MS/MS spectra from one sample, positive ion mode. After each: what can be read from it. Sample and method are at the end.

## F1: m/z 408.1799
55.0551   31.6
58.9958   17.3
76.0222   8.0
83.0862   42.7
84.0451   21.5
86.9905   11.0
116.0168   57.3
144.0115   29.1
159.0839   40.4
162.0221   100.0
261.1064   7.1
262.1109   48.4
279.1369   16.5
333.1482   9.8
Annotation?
Level 3: related to the [M+H]+ ion of S-hexyl-glutathione, CCCCCCSCC(NC(=O)CCC(N)C(=O)O)C(=O)NCC(=O)O, with +O (+15.9949 Da). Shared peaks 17, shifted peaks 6. Ion C16H30N3O7S+, neutral C16H29N3O7S. The scaffold is a hypothesis. Collision energy 27.5.
Peaks:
  333.1482 C14H25N2O5S+ (C2H5NO2 lost)
  279.1369 C11H23N2O4S+
  262.1109 C11H20NO4S+
  162.0221 C5H8NO3S+
  159.0839 C8H15OS+
  144.0115 C5H6NO2S+
  116.0168 C4H6NOS+
  86.9905 C3H3OS+
  84.0451 C4H6NO+
  83.0862 C6H11+
  76.0222 C2H6NS+
  58.9958 C2H3S+
  55.0551 C4H7+

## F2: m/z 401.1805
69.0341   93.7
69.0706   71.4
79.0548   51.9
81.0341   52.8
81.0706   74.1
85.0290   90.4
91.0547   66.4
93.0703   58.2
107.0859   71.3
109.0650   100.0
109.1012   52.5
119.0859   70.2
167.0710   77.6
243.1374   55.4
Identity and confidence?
Ion C19H29O9+, likely [M+H]+ of C19H28O9; structure open. Estimated probability 0.93. Collision energy 27.5.
Peaks:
  243.1374 C16H19O2+
  167.0710 C9H11O3+
  119.0859 C9H11+
  109.1012 C8H13+
  109.0650 C7H9O+
  107.0859 C8H11+
  93.0703 C7H9+
  91.0547 C7H7+
  85.0290 C4H5O2+
  81.0706 C6H9+
  81.0341 C5H5O+
  79.0548 C6H7+
  69.0706 C5H9+
  69.0341 C4H5O+

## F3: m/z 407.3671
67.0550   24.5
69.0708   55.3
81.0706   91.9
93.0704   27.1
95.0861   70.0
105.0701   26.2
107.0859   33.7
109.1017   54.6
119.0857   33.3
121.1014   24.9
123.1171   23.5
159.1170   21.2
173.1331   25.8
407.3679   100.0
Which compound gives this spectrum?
Composition C30H47+; not identified further. Estimated probability 0.97. Collision energy 27.5.
Peaks:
  407.3679 C30H47+ precursor
  173.1331 C13H17+
  159.1170 C12H15+
  123.1171 C9H15+
  121.1014 C9H13+
  119.0857 C9H11+
  109.1017 C8H13+
  107.0859 C8H11+
  105.0701 C8H9+
  95.0861 C7H11+
  93.0704 C7H9+
  81.0706 C6H9+
  69.0708 C5H9+
  67.0550 C5H7+

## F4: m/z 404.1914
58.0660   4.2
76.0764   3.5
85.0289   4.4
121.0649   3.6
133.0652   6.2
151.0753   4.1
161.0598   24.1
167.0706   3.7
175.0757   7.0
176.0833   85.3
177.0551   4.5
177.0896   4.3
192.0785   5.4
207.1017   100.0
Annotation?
Ion C18H30NO9+, likely [M+NH4]+ of C18H26O9; structure open. Likely class: Fatty Acyls. Estimated probability 0.98. Collision energy 27.5.
Peaks:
  207.1017 C12H15O3+
  177.0551 C10H9O3+
  176.0833 C11H12O2+•
  175.0757 C11H11O2+
  161.0598 C10H9O2+
  151.0753 C9H11O2+
  133.0652 C9H9O+
  85.0289 C4H5O2+
Ranked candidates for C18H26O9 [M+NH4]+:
  0.15 Juniperoside, COc1cc(C=CCOC2OC(CO)C(O)C(O)C2O)cc(OC)c1OC
  0.85 none of these

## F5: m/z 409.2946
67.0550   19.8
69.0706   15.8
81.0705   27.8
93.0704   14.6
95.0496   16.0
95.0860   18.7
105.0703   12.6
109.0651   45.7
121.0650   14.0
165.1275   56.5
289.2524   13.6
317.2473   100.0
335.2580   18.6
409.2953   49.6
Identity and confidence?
Ion C24H41O5+, likely [M+H]+ of C24H40O5; structure open. Estimated probability 0.78. Collision energy 27.5.
Peaks:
  409.2953 C24H41O5+ precursor
  335.2580 C21H35O3+ (C3H6O2 lost)
  317.2473 C21H33O2+ (C3H8O3 lost)
  289.2524 C20H33O+
  165.1275 C11H17O+
  121.0650 C8H9O+
  109.0651 C7H9O+
  105.0703 C8H9+
  95.0860 C7H11+
  95.0496 C6H7O+
  93.0704 C7H9+
  81.0705 C6H9+
  69.0706 C5H9+
  67.0550 C5H7+

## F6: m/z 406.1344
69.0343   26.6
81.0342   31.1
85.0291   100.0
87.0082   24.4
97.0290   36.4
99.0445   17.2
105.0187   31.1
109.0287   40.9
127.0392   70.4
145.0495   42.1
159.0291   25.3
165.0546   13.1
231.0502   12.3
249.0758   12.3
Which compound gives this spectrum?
Ion C16H24NO11+, likely [M+NH4]+ of C16H20O11; structure open. Likely class: Organooxygen compounds. Estimated probability 0.96. Collision energy 27.5.
Peaks:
  249.0758 C13H13O5+
  231.0502 C9H11O7+
  165.0546 C9H9O3+
  159.0291 C6H7O5+
  145.0495 C6H9O4+
  127.0392 C6H7O3+
  109.0287 C6H5O2+
  105.0187 C3H5O4+
  99.0445 C5H7O2+
  97.0290 C5H5O2+
  87.0082 C3H3O3+
  85.0291 C4H5O2+
  81.0342 C5H5O+
  69.0343 C4H5O+
Ranked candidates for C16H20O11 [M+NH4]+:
  0.13 COc1cc(OC2OC(COC(=O)CC(=O)O)C(O)C(O)C2O)ccc1O (in silico)
  0.87 none of these

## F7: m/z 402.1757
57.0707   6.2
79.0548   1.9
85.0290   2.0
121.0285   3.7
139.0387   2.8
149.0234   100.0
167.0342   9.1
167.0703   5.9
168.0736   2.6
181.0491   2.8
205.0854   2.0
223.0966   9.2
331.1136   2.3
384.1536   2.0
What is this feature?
Ion C18H28NO9+, likely [M+NH4]+ of C18H24O9; structure open. Estimated probability 0.97. Collision energy 27.5.
Peaks:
  223.0966 C12H15O4+
  167.0703 C9H11O3+
  167.0342 C8H7O4+
  149.0234 C8H5O3+
  57.0707 C4H9+
Ranked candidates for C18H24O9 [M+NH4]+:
  0.20 CCCCOC(=O)c1ccccc1C(=O)OC1OC(CO)C(O)C(O)C1O (in silico)
  0.05 CCCCC1(O)OC(=O)c2cccc(OC3OC(CO)C(O)C(O)C3O)c21
  0.75 none of these

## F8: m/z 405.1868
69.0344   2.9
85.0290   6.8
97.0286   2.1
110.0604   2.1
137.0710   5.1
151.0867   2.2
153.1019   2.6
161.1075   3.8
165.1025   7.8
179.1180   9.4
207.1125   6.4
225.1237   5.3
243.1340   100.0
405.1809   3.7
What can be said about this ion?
Ion C17H29N2O9+, likely [M+H]+ of C17H28N2O9; structure open. Estimated probability 0.98. Collision energy 27.5.
Peaks:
  243.1340 C11H19N2O4+
  225.1237 C11H17N2O3+
  207.1125 C11H15N2O2+
  179.1180 C10H15N2O+
  165.1025 C9H13N2O+
  137.0710 C7H9N2O+
  85.0290 C4H5O2+

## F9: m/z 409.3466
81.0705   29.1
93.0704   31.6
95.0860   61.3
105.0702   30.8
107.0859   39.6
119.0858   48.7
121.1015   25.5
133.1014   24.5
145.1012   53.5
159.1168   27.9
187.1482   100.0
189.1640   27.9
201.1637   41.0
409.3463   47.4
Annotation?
Composition C29H45O+; not identified further. Estimated probability 1.00. Collision energy 27.5.
Peaks:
  409.3463 C29H45O+ precursor
  201.1637 C15H21+
  189.1640 C14H21+
  187.1482 C14H19+
  159.1168 C12H15+
  145.1012 C11H13+
  133.1014 C10H13+
  121.1015 C9H13+
  119.0858 C9H11+
  107.0859 C8H11+
  105.0702 C8H9+
  95.0860 C7H11+
  93.0704 C7H9+
  81.0705 C6H9+

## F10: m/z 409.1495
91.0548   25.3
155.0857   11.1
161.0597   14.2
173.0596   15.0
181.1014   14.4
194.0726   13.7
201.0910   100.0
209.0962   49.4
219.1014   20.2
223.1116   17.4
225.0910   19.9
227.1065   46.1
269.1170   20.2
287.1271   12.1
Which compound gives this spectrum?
Ion formula probably C20H25O9+. Estimated probability 0.83. Collision energy 27.5.
Peaks:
  287.1271 C17H19O4+
  269.1170 C17H17O3+
  227.1065 C15H15O2+
  225.0910 C15H13O2+
  223.1116 C16H15O+
  219.1014 C13H15O3+
  209.0962 C15H13O+
  201.0910 C13H13O2+
  194.0726 C14H10O+•
  181.1014 C14H13+
  173.0596 C11H9O2+
  161.0597 C10H9O2+
  155.0857 C12H11+
  91.0548 C7H7+

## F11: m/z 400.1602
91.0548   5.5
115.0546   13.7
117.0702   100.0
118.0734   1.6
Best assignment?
Ion C18H26NO9+, likely [M+NH4]+ of C18H22O9; structure open. Estimated probability 0.97. Collision energy 27.5.
Peaks:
  117.0702 C9H9+
  115.0546 C9H7+
  91.0548 C7H7+
Ranked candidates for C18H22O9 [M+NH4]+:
  0.15 O=C(O)CC(=O)OCC1OC(OCC=Cc2ccccc2)C(O)C(O)C1O (in silico)
  0.85 none of these

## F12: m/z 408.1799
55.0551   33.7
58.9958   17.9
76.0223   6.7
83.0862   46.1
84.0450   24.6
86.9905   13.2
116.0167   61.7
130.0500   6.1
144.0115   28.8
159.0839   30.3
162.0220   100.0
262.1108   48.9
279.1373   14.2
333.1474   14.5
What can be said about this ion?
Level 3: related to the [M+H]+ ion of S-hexyl-glutathione, CCCCCCSCC(NC(=O)CCC(N)C(=O)O)C(=O)NCC(=O)O, with +O (+15.9949 Da). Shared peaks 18, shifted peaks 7. Ion C16H30N3O7S+, neutral C16H29N3O7S. Treat the relationship as a lead only. Collision energy 27.5.
Peaks:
  333.1474 C14H25N2O5S+ (C2H5NO2 lost)
  279.1373 C11H23N2O4S+
  262.1108 C11H20NO4S+
  162.0220 C5H8NO3S+
  159.0839 C8H15OS+
  144.0115 C5H6NO2S+
  130.0500 C5H8NO3+
  116.0167 C4H6NOS+
  86.9905 C3H3OS+
  84.0450 C4H6NO+
  83.0862 C6H11+
  76.0223 C2H6NS+
  58.9958 C2H3S+
  55.0551 C4H7+

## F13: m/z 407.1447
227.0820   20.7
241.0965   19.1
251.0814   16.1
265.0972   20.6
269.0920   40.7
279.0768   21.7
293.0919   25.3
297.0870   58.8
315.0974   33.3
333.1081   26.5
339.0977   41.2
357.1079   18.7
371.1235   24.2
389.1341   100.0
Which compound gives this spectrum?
Ion C19H23N2O8+, likely [M+H]+ of C19H22N2O8; structure open. Estimated probability 0.93. Collision energy 27.5.
Peaks:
  389.1341 C19H21N2O7+ (H2O lost)
  371.1235 C19H19N2O6+ (2 H2O lost)
  357.1079 C18H17N2O6+ (CH6O2 lost)
  339.0977 C18H15N2O5+ (CH8O3 lost)
  333.1081 C16H17N2O6+ (C3H6O2 lost)
  315.0974 C16H15N2O5+ (C3H8O3 lost)
  297.0870 C16H13N2O4+
  293.0919 C17H13N2O3+
  279.0768 C16H11N2O3+
  269.0920 C15H13N2O3+
  265.0972 C16H13N2O2+
  241.0965 C14H13N2O2+
  227.0820 C13H11N2O2+

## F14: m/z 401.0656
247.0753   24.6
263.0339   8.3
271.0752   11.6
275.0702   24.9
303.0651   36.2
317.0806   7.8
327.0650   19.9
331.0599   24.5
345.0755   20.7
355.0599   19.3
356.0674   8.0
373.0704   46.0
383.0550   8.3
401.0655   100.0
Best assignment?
Ion formula probably C23H13O7+. Estimated probability 0.86. Collision energy 27.5.
Peaks:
  401.0655 C23H13O7+ precursor
  373.0704 C22H13O6+ (CO lost)
  356.0674 C22H12O5+•
  345.0755 C21H13O5+ (C2O2 lost)
  331.0599 C20H11O5+ (C3H2O2 lost)
  327.0650 C21H11O4+ (C2H2O3 lost)
  317.0806 C20H13O4+ (C3O3 lost)
  303.0651 C19H11O4+ (C4H2O3 lost)
  271.0752 C19H11O2+

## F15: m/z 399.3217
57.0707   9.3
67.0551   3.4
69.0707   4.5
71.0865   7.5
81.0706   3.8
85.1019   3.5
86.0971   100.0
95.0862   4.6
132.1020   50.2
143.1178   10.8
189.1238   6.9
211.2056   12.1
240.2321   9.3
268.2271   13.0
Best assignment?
Ion C22H43N2O4+, likely [M+H]+ of C22H42N2O4; structure open. Likely class: Carboxylic acids and derivatives. Estimated probability 0.99. Collision energy 27.5.
Peaks:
  268.2271 C16H30NO2+
  240.2321 C15H30NO+
  211.2056 C14H27O+
  189.1238 C8H17N2O3+
  143.1178 C7H15N2O+
  132.1020 C6H14NO2+
  95.0862 C7H11+
  86.0971 C5H12N+
  71.0865 C5H11+
  69.0707 C5H9+
  57.0707 C4H9+

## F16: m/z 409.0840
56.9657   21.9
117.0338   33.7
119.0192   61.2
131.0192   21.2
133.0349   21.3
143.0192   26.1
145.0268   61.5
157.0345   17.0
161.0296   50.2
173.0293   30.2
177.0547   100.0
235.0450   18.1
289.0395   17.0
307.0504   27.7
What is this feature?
No confident match or formula. Collision energy 27.5.

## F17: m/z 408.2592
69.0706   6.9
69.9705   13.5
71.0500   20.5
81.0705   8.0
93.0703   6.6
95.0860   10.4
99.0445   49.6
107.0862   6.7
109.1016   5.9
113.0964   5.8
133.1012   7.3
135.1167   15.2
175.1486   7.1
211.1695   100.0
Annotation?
Ion C19H38NO8+, likely [M+NH4]+ of C19H34O8; structure open. Estimated probability 0.96. Collision energy 27.5.
Peaks:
  211.1695 C13H23O2+
  175.1486 C13H19+
  135.1167 C10H15+
  133.1012 C10H13+
  113.0964 C7H13O+
  109.1016 C8H13+
  107.0862 C8H11+
  99.0445 C5H7O2+
  95.0860 C7H11+
  93.0703 C7H9+
  81.0705 C6H9+
  71.0500 C4H7O+
  69.0706 C5H9+

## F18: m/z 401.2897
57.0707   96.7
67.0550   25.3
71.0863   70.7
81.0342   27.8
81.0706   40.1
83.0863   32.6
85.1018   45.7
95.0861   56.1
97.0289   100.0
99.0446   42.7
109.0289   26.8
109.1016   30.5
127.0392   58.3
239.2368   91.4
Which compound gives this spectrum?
Composition C22H41O6+; not identified further. Estimated probability 1.00. Collision energy 27.5.
Peaks:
  239.2368 C16H31O+
  127.0392 C6H7O3+
  109.1016 C8H13+
  109.0289 C6H5O2+
  99.0446 C5H7O2+
  97.0289 C5H5O2+
  95.0861 C7H11+
  85.1018 C6H13+
  83.0863 C6H11+
  81.0706 C6H9+
  81.0342 C5H5O+
  71.0863 C5H11+
  67.0550 C5H7+
  57.0707 C4H9+

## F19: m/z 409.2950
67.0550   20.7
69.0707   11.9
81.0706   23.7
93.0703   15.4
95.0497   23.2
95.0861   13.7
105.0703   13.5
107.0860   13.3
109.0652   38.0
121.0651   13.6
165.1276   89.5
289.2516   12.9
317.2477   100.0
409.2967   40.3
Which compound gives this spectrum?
Ion C24H41O5+, likely [M+H]+ of C24H40O5; structure open. Likely class: Fatty Acyls. Estimated probability 0.78. Collision energy 27.5.
Peaks:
  409.2967 C24H41O5+ precursor
  317.2477 C21H33O2+ (C3H8O3 lost)
  165.1276 C11H17O+
  121.0651 C8H9O+
  109.0652 C7H9O+
  107.0860 C8H11+
  105.0703 C8H9+
  95.0861 C7H11+
  95.0497 C6H7O+
  93.0703 C7H9+
  81.0706 C6H9+
  69.0707 C5H9+
  67.0550 C5H7+

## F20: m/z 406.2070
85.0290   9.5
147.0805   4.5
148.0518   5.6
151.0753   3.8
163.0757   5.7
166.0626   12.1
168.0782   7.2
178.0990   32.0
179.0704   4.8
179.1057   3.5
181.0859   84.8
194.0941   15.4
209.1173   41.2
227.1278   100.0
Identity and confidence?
Ion C18H32NO9+, likely [M+NH4]+ of C18H28O9; structure open. Estimated probability 0.96. Collision energy 27.5.
Peaks:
  227.1278 C12H19O4+
  209.1173 C12H17O3+
  194.0941 C11H14O3+•
  181.0859 C10H13O3+
  179.0704 C10H11O3+
  178.0990 C11H14O2+•
  166.0626 C9H10O3+•
  163.0757 C10H11O2+
  147.0805 C10H11O+
  85.0290 C4H5O2+
Ranked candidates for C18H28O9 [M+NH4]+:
  0.50 COc1cc(CCCOC2OC(CO)C(O)C(O)C2O)cc(OC)c1OC
  0.50 none of these

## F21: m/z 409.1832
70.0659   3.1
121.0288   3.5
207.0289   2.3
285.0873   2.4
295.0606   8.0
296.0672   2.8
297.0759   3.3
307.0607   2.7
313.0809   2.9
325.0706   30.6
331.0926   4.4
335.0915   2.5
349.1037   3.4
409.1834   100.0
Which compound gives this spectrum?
Not annotated. Collision energy 27.5.

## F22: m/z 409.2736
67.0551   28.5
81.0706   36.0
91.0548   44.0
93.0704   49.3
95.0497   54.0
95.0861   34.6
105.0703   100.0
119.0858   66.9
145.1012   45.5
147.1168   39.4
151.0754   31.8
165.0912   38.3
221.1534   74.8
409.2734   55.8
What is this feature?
Composition C27H37O3+; not identified further. Estimated probability 0.99. Collision energy 27.5.
Peaks:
  409.2734 C27H37O3+ precursor
  221.1534 C14H21O2+
  165.0912 C10H13O2+
  151.0754 C9H11O2+
  147.1168 C11H15+
  145.1012 C11H13+
  119.0858 C9H11+
  105.0703 C8H9+
  95.0861 C7H11+
  95.0497 C6H7O+
  93.0704 C7H9+
  91.0548 C7H7+
  81.0706 C6H9+
  67.0551 C5H7+

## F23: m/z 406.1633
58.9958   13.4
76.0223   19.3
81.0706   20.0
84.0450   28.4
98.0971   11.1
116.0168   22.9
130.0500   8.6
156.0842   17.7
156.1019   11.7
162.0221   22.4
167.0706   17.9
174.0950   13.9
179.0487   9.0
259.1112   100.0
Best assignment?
Ion C16H28N3O7S+, likely [M+H]+ of C16H27N3O7S; structure open. Likely class: Carboxylic acids and derivatives. Estimated probability 0.93. Collision energy 27.5.
Peaks:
  259.1112 C11H19N2O3S+
  174.0950 C8H16NOS+
  167.0706 C9H11O3+
  162.0221 C5H8NO3S+
  156.1019 C8H14NO2+
  156.0842 C8H14NS+
  130.0500 C5H8NO3+
  116.0168 C4H6NOS+
  98.0971 C6H12N+
  84.0450 C4H6NO+
  81.0706 C6H9+
  76.0223 C2H6NS+
  58.9958 C2H3S+
Ranked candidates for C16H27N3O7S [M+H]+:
  0.30 CCCC(CC=O)SCC(NC(=O)CCC(N)C(=O)O)C(=O)NCC(=O)O
  0.70 none of these

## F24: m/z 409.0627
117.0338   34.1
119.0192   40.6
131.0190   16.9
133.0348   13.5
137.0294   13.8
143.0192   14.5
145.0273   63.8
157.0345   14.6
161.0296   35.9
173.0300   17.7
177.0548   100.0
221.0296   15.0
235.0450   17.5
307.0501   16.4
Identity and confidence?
Unknown. Collision energy 27.5.

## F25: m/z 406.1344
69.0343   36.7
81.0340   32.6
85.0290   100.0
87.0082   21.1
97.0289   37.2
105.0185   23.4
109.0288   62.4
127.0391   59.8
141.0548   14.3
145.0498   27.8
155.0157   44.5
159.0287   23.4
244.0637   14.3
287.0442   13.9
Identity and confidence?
Ion C16H24NO11+, likely [M+NH4]+ of C16H20O11; structure open. Likely class: Organooxygen compounds. Estimated probability 0.94. Collision energy 27.5.
Peaks:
  159.0287 C6H7O5+
  145.0498 C6H9O4+
  141.0548 C7H9O3+
  127.0391 C6H7O3+
  109.0288 C6H5O2+
  105.0185 C3H5O4+
  97.0289 C5H5O2+
  87.0082 C3H3O3+
  85.0290 C4H5O2+
  81.0340 C5H5O+
  69.0343 C4H5O+
Ranked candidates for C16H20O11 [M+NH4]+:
  0.13 COc1cc(OC2OC(COC(=O)CC(=O)O)C(O)C(O)C2O)ccc1O (in silico)
  0.87 none of these

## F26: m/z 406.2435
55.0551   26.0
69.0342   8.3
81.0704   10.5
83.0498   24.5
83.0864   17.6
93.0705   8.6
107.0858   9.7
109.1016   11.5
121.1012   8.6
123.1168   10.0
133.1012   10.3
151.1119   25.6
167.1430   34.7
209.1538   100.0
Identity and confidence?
Ion C19H36NO8+, likely [M+NH4]+ of C19H32O8; structure open. Estimated probability 0.97. Collision energy 27.5.
Peaks:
  209.1538 C13H21O2+
  167.1430 C11H19O+
  151.1119 C10H15O+
  133.1012 C10H13+
  123.1168 C9H15+
  121.1012 C9H13+
  109.1016 C8H13+
  107.0858 C8H11+
  93.0705 C7H9+
  83.0864 C6H11+
  83.0498 C5H7O+
  81.0704 C6H9+
  69.0342 C4H5O+
  55.0551 C4H7+

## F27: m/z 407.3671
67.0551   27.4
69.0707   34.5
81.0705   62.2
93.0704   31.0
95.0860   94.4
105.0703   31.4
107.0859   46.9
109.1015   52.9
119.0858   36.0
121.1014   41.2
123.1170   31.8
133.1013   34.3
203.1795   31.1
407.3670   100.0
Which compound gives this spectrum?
Composition C30H47+; not identified further. Estimated probability 0.97. Collision energy 27.5.
Peaks:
  407.3670 C30H47+ precursor
  203.1795 C15H23+
  133.1013 C10H13+
  123.1170 C9H15+
  121.1014 C9H13+
  119.0858 C9H11+
  109.1015 C8H13+
  107.0859 C8H11+
  105.0703 C8H9+
  95.0860 C7H11+
  93.0704 C7H9+
  81.0705 C6H9+
  69.0707 C5H9+
  67.0551 C5H7+

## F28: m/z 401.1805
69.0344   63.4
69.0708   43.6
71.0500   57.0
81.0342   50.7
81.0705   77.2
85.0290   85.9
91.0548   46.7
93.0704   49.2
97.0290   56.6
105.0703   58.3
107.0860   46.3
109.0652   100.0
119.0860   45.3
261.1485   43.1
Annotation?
Ion C19H29O9+, likely [M+H]+ of C19H28O9; structure open. Estimated probability 0.94. Collision energy 27.5.
Peaks:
  261.1485 C16H21O3+
  119.0860 C9H11+
  109.0652 C7H9O+
  107.0860 C8H11+
  105.0703 C8H9+
  97.0290 C5H5O2+
  93.0704 C7H9+
  91.0548 C7H7+
  85.0290 C4H5O2+
  81.0705 C6H9+
  81.0342 C5H5O+
  71.0500 C4H7O+
  69.0708 C5H9+
  69.0344 C4H5O+

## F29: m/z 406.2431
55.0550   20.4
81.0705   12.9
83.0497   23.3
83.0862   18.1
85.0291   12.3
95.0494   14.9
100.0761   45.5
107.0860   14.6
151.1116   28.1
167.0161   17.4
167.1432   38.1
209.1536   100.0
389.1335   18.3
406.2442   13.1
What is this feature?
Composition C19H36NO8+; not identified further. Estimated probability 1.00. Collision energy 27.5.
Peaks:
  406.2442 C19H36NO8+ precursor
  209.1536 C13H21O2+
  167.1432 C11H19O+
  151.1116 C10H15O+
  107.0860 C8H11+
  95.0494 C6H7O+
  85.0291 C4H5O2+
  83.0862 C6H11+
  83.0497 C5H7O+
  81.0705 C6H9+
  55.0550 C4H7+

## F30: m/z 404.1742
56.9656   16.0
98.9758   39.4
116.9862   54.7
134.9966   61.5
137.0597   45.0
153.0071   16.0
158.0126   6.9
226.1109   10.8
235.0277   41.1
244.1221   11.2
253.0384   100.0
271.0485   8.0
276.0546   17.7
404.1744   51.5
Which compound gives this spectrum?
Unassigned. Collision energy 27.5.

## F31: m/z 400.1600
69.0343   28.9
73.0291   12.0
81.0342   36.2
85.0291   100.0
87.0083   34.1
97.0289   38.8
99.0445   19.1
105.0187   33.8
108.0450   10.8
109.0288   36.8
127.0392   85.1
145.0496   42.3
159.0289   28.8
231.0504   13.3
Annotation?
Ion C18H26NO9+, likely [M+NH4]+ of C18H22O9; structure open. Estimated probability 0.99. Collision energy 27.5.
Peaks:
  231.0504 C9H11O7+
  159.0289 C6H7O5+
  145.0496 C6H9O4+
  127.0392 C6H7O3+
  109.0288 C6H5O2+
  105.0187 C3H5O4+
  99.0445 C5H7O2+
  97.0289 C5H5O2+
  87.0083 C3H3O3+
  85.0291 C4H5O2+
  81.0342 C5H5O+
  73.0291 C3H5O2+
  69.0343 C4H5O+
Ranked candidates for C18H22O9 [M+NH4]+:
  0.18 C=CCc1ccc(OC2OC(COC(=O)CC(=O)O)C(O)C(O)C2O)cc1 (in silico)
  0.82 none of these

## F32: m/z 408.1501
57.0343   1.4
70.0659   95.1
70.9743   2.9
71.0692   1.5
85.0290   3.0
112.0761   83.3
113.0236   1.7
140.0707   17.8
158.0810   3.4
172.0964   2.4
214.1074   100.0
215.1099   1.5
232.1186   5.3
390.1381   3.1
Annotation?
Ion C16H26NO11+, likely [M+H]+ of C16H25NO11; structure open. Likely class: Carboxylic acids and derivatives. Estimated probability 0.93. Collision energy 27.5.
Peaks:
  232.1186 C10H18NO5+
  214.1074 C10H16NO4+
  140.0707 C7H10NO2+
  112.0761 C6H10NO+
  70.0659 C4H8N+

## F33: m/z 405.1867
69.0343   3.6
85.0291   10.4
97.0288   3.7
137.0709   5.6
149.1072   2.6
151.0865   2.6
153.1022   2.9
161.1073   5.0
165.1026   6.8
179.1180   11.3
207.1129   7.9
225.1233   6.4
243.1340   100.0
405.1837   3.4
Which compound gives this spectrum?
Ion C17H29N2O9+, likely [M+H]+ of C17H28N2O9; structure open. Estimated probability 0.98. Collision energy 27.5.
Peaks:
  405.1837 C17H29N2O9+ precursor
  243.1340 C11H19N2O4+
  225.1233 C11H17N2O3+
  207.1129 C11H15N2O2+
  179.1180 C10H15N2O+
  165.1026 C9H13N2O+
  161.1073 C10H13N2+
  137.0709 C7H9N2O+
  85.0291 C4H5O2+

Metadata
Species named by the depositors: Indigofera bungeana
Acquired on: Q Exactive
Study: Reference metabolome of Indigofera bungeana, several tissues, redundant spectra removed
